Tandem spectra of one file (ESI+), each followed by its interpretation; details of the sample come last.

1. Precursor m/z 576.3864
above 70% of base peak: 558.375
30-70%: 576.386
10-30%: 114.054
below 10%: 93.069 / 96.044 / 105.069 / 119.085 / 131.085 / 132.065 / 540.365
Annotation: The ion is C33H54NO7+. Estimated probability 1.00. Eluted at 360 s.
Peak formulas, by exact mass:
  93.069: C7H9+
  96.044: C5H6NO+
  105.069: C8H9+
  114.054: C5H8NO2+
  119.085: C9H11+
  131.085: C10H11+
  132.065: C5H10NO3+
  540.365: C33H50NO5+
  558.375: C33H52NO6+
  576.386: precursor

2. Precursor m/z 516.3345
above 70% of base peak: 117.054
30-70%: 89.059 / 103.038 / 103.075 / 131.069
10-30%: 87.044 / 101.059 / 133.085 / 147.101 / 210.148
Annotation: C23H50NO11+; most likely C23H46O11 as [M+NH4]+. No structure assigned. Estimated probability 0.97. Eluted at 362 s.
Peak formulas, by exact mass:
  87.044: C4H7O2+
  89.059: C4H9O2+
  101.059: C5H9O2+
  103.038: C4H7O3+
  103.075: C5H11O2+
  117.054: C5H9O3+
  131.069: C6H11O3+
  133.085: C6H13O3+
  147.101: C7H15O3+
  210.148: C12H20NO2+

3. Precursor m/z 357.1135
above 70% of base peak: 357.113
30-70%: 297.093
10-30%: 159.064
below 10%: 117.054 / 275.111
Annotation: C14H22NaO9+; most likely C14H22O9 as [M+Na]+. No structure assigned. Estimated probability 1.00. Eluted at 366 s.
Ranked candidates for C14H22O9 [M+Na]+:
  [2-acetyloxy-3-(2,3-diacetyloxypropoxy)propyl] acetate, CC(=O)OCC(COCC(COC(C)=O)OC(C)=O)OC(C)=O, p=0.43
  CC(=O)OCC(COC(C)=O)OCC(COC(C)=O)OC(C)=O, p=0.13
  CC(=O)OCC(COC(C)=O)OC(COC(C)=O)COC(C)=O, p=0.09
  not listed, p=0.35
Peak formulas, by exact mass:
  159.064: C7H11O4+
  275.111: C12H19O7+
  297.093: C12H18NaO7+
  357.113: precursor

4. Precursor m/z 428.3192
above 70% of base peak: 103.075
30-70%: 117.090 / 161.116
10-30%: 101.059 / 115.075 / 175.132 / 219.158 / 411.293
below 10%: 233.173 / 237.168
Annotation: C20H46NO8+; most likely C20H42O8 as [M+NH4]+. No structure assigned. Estimated probability 0.98. Eluted at 368 s.
Peak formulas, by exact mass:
  101.059: C5H9O2+
  103.075: C5H11O2+
  115.075: C6H11O2+
  117.090: C6H13O2+
  161.116: C8H17O3+
  175.132: C9H19O3+
  219.158: C11H23O4+
  233.173: C12H25O4+
  237.168: C11H25O5+
  411.293: C20H43O8+

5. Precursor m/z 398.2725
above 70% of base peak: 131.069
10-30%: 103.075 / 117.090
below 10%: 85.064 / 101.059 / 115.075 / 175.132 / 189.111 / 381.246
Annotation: C18H40NO8+; most likely C18H36O8 as [M+NH4]+. No structure assigned. Class: Organooxygen compounds. Estimated probability 0.97. Eluted at 368 s.
Ranked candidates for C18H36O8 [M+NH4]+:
  CC(O)COC(C)COC(C)COC(C)COC(C)COC(C)C(=O)O (in silico), p=0.14
  CC(O)COC(C)COC(C)COC(C)C(=O)OC(C)COC(C)CO, p=0.05
  not listed, p=0.81
Peak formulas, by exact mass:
  103.075: C5H11O2+
  117.090: C6H13O2+
  131.069: C6H11O3+
  175.132: C9H19O3+
  381.246: C18H37O8+

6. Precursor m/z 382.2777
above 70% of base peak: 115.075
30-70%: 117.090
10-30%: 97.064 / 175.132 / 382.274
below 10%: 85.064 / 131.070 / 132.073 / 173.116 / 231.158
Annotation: C18H40NO7+; most likely C18H36O7 as [M+NH4]+. No structure assigned. Class: Organooxygen compounds. Estimated probability 0.98. Eluted at 368 s.
Ranked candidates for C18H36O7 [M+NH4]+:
  CC(O)COC(C)COC(C)COC(C)COC(C)COCC1CO1 (in silico), p=0.07
  CC(O)COC(C)COCC(C)OCC(C)OCC1COC(C)(C)O1, p=0.04
  CC(=O)COCC(C)OCC(C)OCC(C)OCC(C)OCC(C)O (in silico), p=0.03
  not listed, p=0.86
Peak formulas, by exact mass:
  97.064: C6H9O+
  115.075: C6H11O2+
  117.090: C6H13O2+
  131.070: C6H11O3+
  173.116: C9H17O3+
  175.132: C9H19O3+
  382.274: precursor

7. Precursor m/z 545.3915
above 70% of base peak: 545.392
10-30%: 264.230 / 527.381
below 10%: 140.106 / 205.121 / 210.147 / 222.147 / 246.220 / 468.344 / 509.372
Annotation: The ion is C32H53N2O5+. Estimated probability 0.99. Eluted at 369 s.
Peak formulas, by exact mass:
  140.106: C8H14NO+
  205.121: C13H17O2+
  210.147: C12H20NO2+
  222.147: C13H20NO2+
  246.220: C17H28N+
  264.230: C17H30NO+
  468.344: C30H46NO3+
  509.372: C32H49N2O3+
  527.381: C32H51N2O4+
  545.392: precursor

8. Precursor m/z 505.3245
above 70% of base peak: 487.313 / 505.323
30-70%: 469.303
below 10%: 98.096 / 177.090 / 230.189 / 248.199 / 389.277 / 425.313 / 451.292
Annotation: C28H45N2O6+; most likely C28H44N2O6 as [M+H]+. No structure assigned. Estimated probability 0.92. Eluted at 372 s.
Peak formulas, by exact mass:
  98.096: C6H12N+
  177.090: C11H13O2+
  248.199: C16H26NO+
  389.277: C23H37N2O3+
  425.313: C27H41N2O2+
  469.303: C28H41N2O4+
  487.313: C28H43N2O5+
  505.323: precursor

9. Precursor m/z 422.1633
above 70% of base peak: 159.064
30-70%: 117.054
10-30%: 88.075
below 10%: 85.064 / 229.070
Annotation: The ion is C17H28NO11+. Class: Glycerolipids. Estimated probability 0.97. Eluted at 375 s.
Peak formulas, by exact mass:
  117.054: C5H9O3+
  159.064: C7H11O4+

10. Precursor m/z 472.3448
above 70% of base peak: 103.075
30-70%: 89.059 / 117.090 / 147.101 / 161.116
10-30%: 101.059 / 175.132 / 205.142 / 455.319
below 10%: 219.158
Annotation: C22H50NO9+; most likely C22H46O9 as [M+NH4]+. No structure assigned. Class: Organooxygen compounds. Estimated probability 0.93. Eluted at 376 s.
Peak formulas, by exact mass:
  89.059: C4H9O2+
  101.059: C5H9O2+
  103.075: C5H11O2+
  117.090: C6H13O2+
  147.101: C7H15O3+
  161.116: C8H17O3+
  175.132: C9H19O3+
  205.142: C10H21O4+
  219.158: C11H23O4+
  455.319: C22H47O9+

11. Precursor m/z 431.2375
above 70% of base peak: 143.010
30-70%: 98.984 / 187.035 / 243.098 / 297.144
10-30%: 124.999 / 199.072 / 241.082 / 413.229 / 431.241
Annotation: C18H40O9P+; most likely C18H39O9P as [M+H]+. No structure assigned. Class: Organic phosphoric acids and derivatives. Estimated probability 0.95. Eluted at 379 s.
Peak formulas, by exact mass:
  98.984: H4O4P+
  124.999: C2H6O4P+
  143.010: C2H8O5P+
  187.035: C4H12O6P+
  199.072: C6H16O5P+
  241.082: C8H18O6P+
  243.098: C8H20O6P+
  297.144: C12H26O6P+
  413.229: C18H38O8P+
  431.241: precursor

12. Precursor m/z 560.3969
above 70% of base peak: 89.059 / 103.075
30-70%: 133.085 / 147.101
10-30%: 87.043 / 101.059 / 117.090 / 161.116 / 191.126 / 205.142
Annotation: C26H58NO11+; most likely C26H54O11 as [M+NH4]+. No structure assigned. Estimated probability 0.96. Eluted at 379 s.
Peak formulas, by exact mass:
  87.043: C4H7O2+
  89.059: C4H9O2+
  101.059: C5H9O2+
  103.075: C5H11O2+
  117.090: C6H13O2+
  133.085: C6H13O3+
  147.101: C7H15O3+
  161.116: C8H17O3+
  191.126: C9H19O4+
  205.142: C10H21O4+

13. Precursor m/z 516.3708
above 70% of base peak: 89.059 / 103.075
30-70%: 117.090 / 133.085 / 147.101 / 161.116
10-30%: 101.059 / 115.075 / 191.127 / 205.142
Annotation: C24H54NO10+; most likely C24H50O10 as [M+NH4]+. No structure assigned. Class: Organooxygen compounds. Estimated probability 0.99. Eluted at 380 s.
Peak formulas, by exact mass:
  89.059: C4H9O2+
  101.059: C5H9O2+
  103.075: C5H11O2+
  115.075: C6H11O2+
  117.090: C6H13O2+
  133.085: C6H13O3+
  147.101: C7H15O3+
  161.116: C8H17O3+
  191.127: C9H19O4+
  205.142: C10H21O4+

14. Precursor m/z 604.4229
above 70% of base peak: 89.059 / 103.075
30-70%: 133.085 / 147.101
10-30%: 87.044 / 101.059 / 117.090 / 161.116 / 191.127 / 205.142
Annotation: C28H62NO12+; most likely C28H58O12 as [M+NH4]+. No structure assigned. Class: Organooxygen compounds. Estimated probability 0.94. Eluted at 383 s.
Peak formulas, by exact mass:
  87.044: C4H7O2+
  89.059: C4H9O2+
  101.059: C5H9O2+
  103.075: C5H11O2+
  117.090: C6H13O2+
  133.085: C6H13O3+
  147.101: C7H15O3+
  161.116: C8H17O3+
  191.127: C9H19O4+
  205.142: C10H21O4+

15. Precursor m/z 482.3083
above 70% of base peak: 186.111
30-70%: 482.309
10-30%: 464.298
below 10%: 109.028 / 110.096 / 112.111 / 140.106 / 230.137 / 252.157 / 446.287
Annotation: The ion is C26H44NO7+. Estimated probability 0.99. Eluted at 384 s.
Peak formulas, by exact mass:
  110.096: C7H12N+
  186.111: C9H16NO3+
  230.137: C11H20NO4+
  446.287: C26H40NO5+
  464.298: C26H42NO6+
  482.309: precursor

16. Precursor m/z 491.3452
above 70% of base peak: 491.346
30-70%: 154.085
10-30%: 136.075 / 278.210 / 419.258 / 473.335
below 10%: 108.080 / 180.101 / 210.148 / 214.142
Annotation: Precursor ion composition C28H47N2O5+; no structure assigned. Eluted at 385 s.
Peak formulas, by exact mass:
  108.080: C7H10N+
  136.075: C8H10NO+
  154.085: C8H12NO2+
  180.101: C10H14NO2+
  210.148: C12H20NO2+
  214.142: C11H20NO3+
  278.210: C17H28NO2+
  473.335: C28H45N2O4+
  491.346: precursor

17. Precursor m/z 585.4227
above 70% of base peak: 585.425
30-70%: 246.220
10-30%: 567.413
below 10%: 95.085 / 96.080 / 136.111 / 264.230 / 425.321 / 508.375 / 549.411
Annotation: The ion is C35H57N2O5+. Estimated probability 0.99. Eluted at 385 s.
Peak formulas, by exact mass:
  96.080: C6H10N+
  246.220: C17H28N+
  567.413: C35H55N2O4+
  585.425: precursor

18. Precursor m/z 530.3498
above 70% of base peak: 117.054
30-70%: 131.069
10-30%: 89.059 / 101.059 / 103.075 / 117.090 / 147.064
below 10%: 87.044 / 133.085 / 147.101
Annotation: C24H52NO11+; most likely C24H48O11 as [M+NH4]+. No structure assigned. Estimated probability 0.99. Eluted at 390 s.
Ranked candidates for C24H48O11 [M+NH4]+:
  COCCOCCOCCOCCOCCOCCOCCOCCOCCC(=O)OC(C)(C)C, p=0.09
  CCCCOCCOCCOCCOCCOCCOCCOCCOCCOCCC(=O)OC, p=0.05
  not listed, p=0.86
Peak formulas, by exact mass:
  87.044: C4H7O2+
  89.059: C4H9O2+
  101.059: C5H9O2+
  103.075: C5H11O2+
  117.054: C5H9O3+
  117.090: C6H13O2+
  131.069: C6H11O3+
  133.085: C6H13O3+
  147.064: C6H11O4+
  147.101: C7H15O3+

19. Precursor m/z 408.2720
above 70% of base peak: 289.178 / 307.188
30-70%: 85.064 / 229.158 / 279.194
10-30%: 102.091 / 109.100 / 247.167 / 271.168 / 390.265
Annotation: The ion is C23H38NO5+. Estimated probability 1.00. Eluted at 391 s.
Peak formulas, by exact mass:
  85.064: C5H9O+
  102.091: C5H12NO+
  109.100: C8H13+
  229.158: C16H21O+
  247.167: C16H23O2+
  279.194: C17H27O3+
  289.178: C18H25O3+
  307.188: C18H27O4+

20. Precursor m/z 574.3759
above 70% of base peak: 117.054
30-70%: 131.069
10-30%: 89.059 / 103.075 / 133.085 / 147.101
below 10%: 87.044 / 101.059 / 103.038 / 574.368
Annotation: C26H56NO12+; most likely C26H52O12 as [M+NH4]+. No structure assigned. Class: Carboxylic acids and derivatives. Estimated probability 0.97. Eluted at 392 s.
Ranked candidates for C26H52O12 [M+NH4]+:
  COCCOCCOCCOCCOCCOCCOCCOCCOCCOCCC(=O)OC(C)(C)C, p=0.07
  CCOCCOCCOCCOCCOCCOCCOCCOCCOCCOCC(=O)OC(C)(C)C, p=0.05
  CCCCOCCOCCOCCOCCOCCOCCOCCOCCOCCOCCC(=O)OC, p=0.04
  not listed, p=0.84
Peak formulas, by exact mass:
  87.044: C4H7O2+
  89.059: C4H9O2+
  101.059: C5H9O2+
  103.038: C4H7O3+
  103.075: C5H11O2+
  117.054: C5H9O3+
  131.069: C6H11O3+
  133.085: C6H13O3+
  147.101: C7H15O3+

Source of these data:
Source given for the study: environmental samples
Instrument: Q Exactive
Preparation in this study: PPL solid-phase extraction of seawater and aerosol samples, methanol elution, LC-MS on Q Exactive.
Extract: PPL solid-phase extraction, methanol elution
Time: bloom 2B
Project: IIN - MART2018 Sea Spray Aerosol
Keywords: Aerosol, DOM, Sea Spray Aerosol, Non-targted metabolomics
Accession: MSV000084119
